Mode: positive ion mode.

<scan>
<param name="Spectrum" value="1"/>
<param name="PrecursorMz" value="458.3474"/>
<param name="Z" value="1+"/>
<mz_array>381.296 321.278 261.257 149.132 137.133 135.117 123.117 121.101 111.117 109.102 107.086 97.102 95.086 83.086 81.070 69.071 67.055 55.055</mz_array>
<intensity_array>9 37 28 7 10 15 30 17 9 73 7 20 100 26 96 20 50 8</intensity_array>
<label>"" "C21H37O2+ (loss of C4H11NO4)" "C19H33+ (loss of C6H15NO6)" "C11H17+" "C10H17+" "C10H15+" "C9H15+" "C9H13+" "C8H15+" "C8H13+" "C8H11+" "C7H13+" "C7H11+" "C6H11+" "C6H9+" "C5H9+" "C5H7+" "C4H7+"</label>
</scan>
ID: C25H48NO6+; most likely C25H44O6 as [M+NH4]+. No structure assigned. Estimated probability 0.98. RT 428 s.

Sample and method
Species: Homo sapiens
Acquired on: Q Exactive
Treatment: anti-inflammatory diet
Extract: methanol-water (1:1)
Clinical group: rheumatoid arthritis
Method: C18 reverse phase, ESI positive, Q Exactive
Material: feces
Time: visit T1
Data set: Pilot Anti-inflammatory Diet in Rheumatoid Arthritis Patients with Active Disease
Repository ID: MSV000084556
